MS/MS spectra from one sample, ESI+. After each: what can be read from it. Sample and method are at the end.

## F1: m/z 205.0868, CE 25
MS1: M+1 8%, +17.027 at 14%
84.9604 (3) 149.0239 (100)[C8H5O3+ loss of C4H8]
Best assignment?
Ion formula C12H13O3+; adduct and structure open. (p = 0.92). Retention 729 s.
Candidates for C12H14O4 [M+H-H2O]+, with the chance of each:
Diethyl phthalate, CCOC(=O)c1ccccc1C(=O)OCC, p=0.27
other, p=0.73

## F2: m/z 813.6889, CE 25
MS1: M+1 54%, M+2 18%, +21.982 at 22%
86.0974 (5)[C5H12N+] 125.0005 (3) 184.0741 (100)[C5H15NO4P+]
Which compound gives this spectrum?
Lipid SM 42:2;O2 (C47H93N2O6P, [M+H]+); chains and positions are not fixed. (p = 0.98). Retention 740 s.

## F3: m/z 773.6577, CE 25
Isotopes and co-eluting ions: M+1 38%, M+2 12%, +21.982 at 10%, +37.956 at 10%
86.0974 (4) 125.0004 (2) 184.0742 (100)[C5H15NO4P+] 632.5696 (5)
What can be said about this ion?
sphingomyelin; SM 39:1;O2; C44H89N2O6P; [M+H]+. Retention 722 s.

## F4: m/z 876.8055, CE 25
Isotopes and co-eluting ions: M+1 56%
81.0707 (3) 265.2546 (3) 575.5032 (4) 576.5073 (4) 577.5214 (100)
578.5250 (2) 579.5281 (4) 603.5373 (62)[C39H71O4+] 603.6495 (3)
Which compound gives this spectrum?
Lipid: TG 52:2 (C55H102O6, [M+NH4]+). Only the total of carbons and double bonds is known. Retention 737 s.

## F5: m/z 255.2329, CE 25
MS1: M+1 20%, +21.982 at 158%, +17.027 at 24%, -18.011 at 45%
81.0709 (81)[C6H9+ loss of C10H22O2] 83.0862 (78)[C6H11+ loss of C10H20O2] 95.0865 (97)[C7H11+ loss of C9H20O2] 97.1020 (54)[C7H13+ loss of C9H18O2] 98.9852 (56)
109.1021 (63)[C8H13+ loss of C8H18O2] 121.1020 (79)[C9H13+ loss of C7H18O2] 123.1180 (54)[C9H15+ loss of C7H16O2] 135.1177 (90)[C10H15+ loss of C6H16O2] 149.1332 (65)
163.1492 (61) 219.2121 (100)[C16H27+ loss of 2 H2O] 237.1864 (82) 255.2325 (84)[C16H31O2+ (precursor)]
Annotation?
Ion formula C16H31O2+; adduct and structure open. (p = 1.00). Retention 733 s.

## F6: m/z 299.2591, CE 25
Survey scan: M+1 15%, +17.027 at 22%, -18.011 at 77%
80.9489 (29) 81.0708 (61)[C6H9+] 83.0864 (100)[C6H11+] 95.0863 (100)[C7H11+] 97.1021 (78)[C7H13+]
109.1021 (45)[C8H13+ loss of C10H22O3] 111.1177 (36)[C8H15+ loss of C10H20O3] 123.1179 (49)[C9H15+ loss of C9H20O3] 141.1280 (37)[C9H17O+ loss of C9H18O2] 164.9212 (33)
245.2273 (73) 253.2532 (30) 257.1763 (31) 263.2372 (64)
What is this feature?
Ion formula C18H35O3+; adduct and structure open. (p = 1.00). Retention 731 s.

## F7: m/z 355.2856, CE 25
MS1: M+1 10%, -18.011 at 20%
81.0709 (16)[C6H9+] 83.0866 (20)[C6H11+] 91.0582 (10) 95.0864 (26)[C7H11+] 97.1020 (13)[C7H13+]
109.1022 (20)[C8H13+] 111.1179 (9)[C8H15+] 123.1177 (12)[C9H15+] 226.8700 (26) 245.2272 (11)
263.2383 (16)[C18H31O+ loss of C3H8O3] 285.0112 (10) 308.9014 (13) 355.2857 (100)[C21H39O4+ (precursor)]
What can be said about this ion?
Ion formula C21H39O4+; adduct and structure open. (p = 0.99). Retention 736 s.

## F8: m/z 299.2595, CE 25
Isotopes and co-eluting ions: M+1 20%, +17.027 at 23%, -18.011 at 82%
81.0712 (81)[C6H9+] 83.0866 (100)[C6H11+] 95.0866 (84)[C7H11+] 97.1022 (86)[C7H13+] 109.1018 (48)[C8H13+ loss of C10H22O3]
111.1177 (41)[C8H15+ loss of C10H20O3] 123.1176 (42)[C9H15+ loss of C9H20O3] 141.1281 (35)[C9H17O+ loss of C9H18O2] 147.1179 (38)[C11H15+ loss of C7H20O3] 164.9214 (49)
175.1488 (32) 245.2269 (65) 263.2383 (47)[C18H31O+ loss of 2 H2O] 299.2595 (56)[C18H35O3+ (precursor)]
Best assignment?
Ion formula C18H35O3+; adduct and structure open. (p = 1.00). Retention 724 s.

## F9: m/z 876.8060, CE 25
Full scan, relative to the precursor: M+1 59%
81.0704 (11)[C6H9+] 83.0863 (10)[C6H11+] 95.0866 (10)[C7H11+] 97.1020 (7)[C7H13+] 109.1025 (8)[C8H13+]
110.9169 (7) 265.2534 (13) 336.7856 (7) 410.0277 (8) 577.5226 (100)[C37H69O4+]
603.5369 (54) 736.0779 (7)
What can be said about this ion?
Level 3: TG 52:2 | C55H102O6 | [M+NH4]+. Retention 721 s.

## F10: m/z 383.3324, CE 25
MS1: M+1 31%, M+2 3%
81.0708 (4)[C6H9+] 90.9775 (2) 95.0866 (1)[C7H11+] 97.1014 (1)[C7H13+] 109.1023 (1)[C8H13+]
157.1028 (1)[C12H13+] 164.9208 (2) 175.1127 (1)[C12H15O+] 246.9464 (1) 247.2440 (1)[C18H31+ loss of C9H12O]
264.0601 (1) 365.3227 (2)[C27H41+ loss of H2O] 369.1503 (1) 383.3320 (100)[C27H43O+ (precursor)]
Identity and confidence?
Ion formula C27H43O+; adduct and structure open. Likely class: Steroids and steroid derivatives. (p = 0.99). Retention 737 s.
Candidates, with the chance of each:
3,5-cholestadien-7-one, CC(C)CCCC(C)C1CCC2C3C(=O)C=C4C=CCCC4(C)C3CCC12C as [M+H]+, p=0.21
CC(C)CCCC(C)C1CCC2C3=CC=C4CC(=O)CCC4(C)C3CCC21C as [M+H]+, p=0.12
7-Oxocholesterol, CC(C)CCCC(C)C1CCC2C3C(=O)C=C4CC(O)CCC4(C)C3CCC12C as [M+H-H2O]+, p=0.06
CC(C)CCCC(C)C1CCC2C3C(C=O)=C4C=CCCC4(C)C3CCC12C as [M+H]+, p=0.05
CC(C)CCCC(C)C1CCC2C3CC(=O)C4=CC=CCC4(C)C3CCC12C as [M+H]+, p=0.03
other, p=0.53

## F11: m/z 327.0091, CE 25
81.0707 (12)[C6H9+] 83.0864 (6)[C6H11+] 89.0602 (6) 95.0862 (10)[C7H11+] 97.1019 (7)[C7H13+]
98.9850 (100) 109.1017 (8)[C8H13+] 123.1181 (5)[C9H15+] 129.0554 (5) 133.0861 (5)
174.9924 (30) 235.2054 (7) 251.0002 (6) 271.2279 (9)
What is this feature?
Ion formula C9H19Cl3O4P+; adduct and structure open. Likely class: Organic phosphoric acids and derivatives. (p = 0.98). Retention 729 s.

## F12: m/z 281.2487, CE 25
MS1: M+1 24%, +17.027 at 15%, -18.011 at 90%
81.0708 (81)[C6H9+] 82.9457 (77) 83.0865 (64)[C6H11+ loss of C12H22O2] 95.0864 (100)[C7H11+ loss of C11H22O2] 97.1021 (80)[C7H13+ loss of C11H20O2]
109.1020 (59)[C8H13+ loss of C10H20O2] 133.1019 (38)[C10H13+ loss of C8H20O2] 147.1176 (39)[C11H15+ loss of C7H18O2] 150.0273 (44) 151.0285 (38)
245.2271 (78) 263.2014 (38) 263.2370 (61) 281.2471 (36)[C18H33O2+ (precursor)]
What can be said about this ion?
Ion formula C18H33O2+; adduct and structure open. Likely class: Fatty Acyls. (p = 1.00). Retention 727 s.

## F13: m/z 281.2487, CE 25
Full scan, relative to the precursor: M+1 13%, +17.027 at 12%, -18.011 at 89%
81.0708 (77)[C6H9+] 82.9460 (66) 83.0864 (61)[C6H11+ loss of C12H22O2] 95.0864 (100)[C7H11+ loss of C11H22O2] 97.1021 (73)[C7H13+ loss of C11H20O2]
109.1019 (58)[C8H13+ loss of C10H20O2] 111.1174 (36)[C8H15+ loss of C10H18O2] 123.1173 (41)[C9H15+ loss of C9H18O2] 133.1020 (31)[C10H13+ loss of C8H20O2] 147.1178 (37)[C11H15+ loss of C7H18O2]
151.0287 (32) 245.2276 (61)[C18H29+ loss of 2 H2O] 263.2372 (41) 281.2466 (32)[C18H33O2+ (precursor)]
Identity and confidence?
Ion formula C18H33O2+; adduct and structure open. Likely class: Fatty Acyls. (p = 1.00). Retention 735 s.

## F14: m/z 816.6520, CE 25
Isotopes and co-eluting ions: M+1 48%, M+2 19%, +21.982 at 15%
86.0973 (5)[C5H12N+] 125.0005 (2) 184.0741 (100)[C5H15NO4P+] 816.6490 (6)[C46H91NO8P+ (precursor)]
Best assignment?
Lipid PC 38:1 (C46H90NO8P, [M+H]+); chains and positions are not fixed. (p = 0.97). Retention 740 s.

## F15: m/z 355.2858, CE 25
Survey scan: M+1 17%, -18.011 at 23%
81.0709 (12)[C6H9+] 83.0863 (21)[C6H11+] 95.0863 (22)[C7H11+] 97.1022 (16)[C7H13+] 107.0864 (9)[C8H11+]
109.1020 (14)[C8H13+] 123.1178 (9)[C9H15+] 135.1173 (8)[C10H15+] 137.1338 (10)[C10H17+] 245.2273 (13)
263.2367 (13) 285.0085 (9) 308.9024 (9) 355.2857 (100)[C21H39O4+ (precursor)]
What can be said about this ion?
Ion formula C21H39O4+; adduct and structure open. (p = 0.99). Retention 720 s.

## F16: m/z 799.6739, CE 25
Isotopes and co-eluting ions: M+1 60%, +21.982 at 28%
86.0974 (5)[C5H12N+] 125.0007 (4) 184.0741 (100)[C5H15NO4P+] 658.5834 (2)
Which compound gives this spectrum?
Fragments are those of a sphingomyelin. Mass fits SM 41:2;O2, C46H91N2O6P, as [M+H]+. Only the total of carbons and double bonds is known. Retention 724 s.

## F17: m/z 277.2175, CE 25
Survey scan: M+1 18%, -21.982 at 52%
81.0708 (9)[C6H9+ loss of C12H20O2] 93.0707 (10)[C7H9+ loss of C11H20O2] 95.0863 (13)[C7H11+ loss of C11H18O2] 119.0861 (14)[C9H11+ loss of C9H18O2] 121.1020 (14)[C9H13+ loss of C9H16O2]
133.1018 (20)[C10H13+ loss of C8H16O2] 135.1175 (11)[C10H15+ loss of C8H14O2] 147.1174 (10)[C11H15+ loss of C7H14O2] 165.0921 (11)[C10H13O2+ loss of C8H16] 231.2122 (27)[C17H27+ loss of CH2O2]
241.1962 (10)[C18H25+ loss of 2 H2O] 249.2227 (17)[C17H29O+ loss of CO] 259.2080 (25)[C18H27O+ loss of H2O] 277.2171 (100)[C18H29O2+ (precursor)]
Annotation?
Ion formula C18H29O2+; adduct and structure open. (p = 1.00). Retention 727 s.

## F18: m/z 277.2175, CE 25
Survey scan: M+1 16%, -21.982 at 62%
93.0707 (7)[C7H9+ loss of C11H20O2] 95.0862 (7)[C7H11+ loss of C11H18O2] 109.1020 (7)[C8H13+ loss of C10H16O2] 119.0860 (14)[C9H11+ loss of C9H18O2] 121.1021 (9)[C9H13+ loss of C9H16O2]
133.1022 (22)[C10H13+ loss of C8H16O2] 135.1172 (10)[C10H15+ loss of C8H14O2] 147.1173 (9)[C11H15+ loss of C7H14O2] 165.0910 (9) 231.2119 (22)[C17H27+ loss of CH2O2]
241.1960 (7) 249.2223 (14) 259.2066 (18) 277.2171 (100)[C18H29O2+ (precursor)]
Annotation?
Ion formula C18H29O2+; adduct and structure open. (p = 1.00). Retention 734 s.

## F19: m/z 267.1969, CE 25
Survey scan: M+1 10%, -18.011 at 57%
81.0708 (25)[C6H9+ loss of C10H18O3] 93.0707 (17)[C7H9+ loss of C9H18O3] 95.0863 (30)[C7H11+ loss of C9H16O3] 107.0863 (12)[C8H11+ loss of C8H16O3] 109.1019 (19)[C8H13+ loss of C8H14O3]
123.0814 (13)[C8H11O+ loss of C8H16O2] 133.1019 (15)[C10H13+ loss of C6H14O3] 147.1171 (16)[C11H15+ loss of C5H12O3] 151.1125 (16)[C10H15O+ loss of C6H12O2] 203.1797 (14)
221.1909 (23)[C15H25O+ loss of CH2O2] 239.2005 (13) 249.1861 (92)[C16H25O2+ loss of H2O] 267.1965 (100)[C16H27O3+ (precursor)]
What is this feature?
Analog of FA 18:2;O; mass difference -30.0470, -C2H6. Ion C16H27O3+, neutral C16H26O3. The scaffold is a hypothesis. Retention 723 s.

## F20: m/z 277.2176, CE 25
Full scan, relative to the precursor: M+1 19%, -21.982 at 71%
81.0712 (8)[C6H9+ loss of C12H20O2] 93.0708 (10)[C7H9+ loss of C11H20O2] 119.0864 (11)[C9H11+ loss of C9H18O2] 121.1022 (8)[C9H13+ loss of C9H16O2] 133.1020 (21)[C10H13+ loss of C8H16O2]
135.1177 (9)[C10H15+ loss of C8H14O2] 137.0964 (7)[C9H13O+ loss of C9H16O] 147.1172 (10)[C11H15+ loss of C7H14O2] 165.0920 (9)[C10H13O2+ loss of C8H16] 231.2117 (28)[C17H27+ loss of CH2O2]
241.1944 (7) 249.2230 (16)[C17H29O+ loss of CO] 259.2068 (19)[C18H27O+ loss of H2O] 277.2169 (100)[C18H29O2+ (precursor)]
What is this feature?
Ion formula C18H29O2+; adduct and structure open. (p = 1.00). Retention 741 s.

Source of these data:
Species: Mus musculus
Instrument: Thermo Q Exactive Plus Orbitrap
Time: 16 weeks
Material: liver
Genotype: wild type
Method: positive mode, reversed phase C18
Treatment: normal diet
Run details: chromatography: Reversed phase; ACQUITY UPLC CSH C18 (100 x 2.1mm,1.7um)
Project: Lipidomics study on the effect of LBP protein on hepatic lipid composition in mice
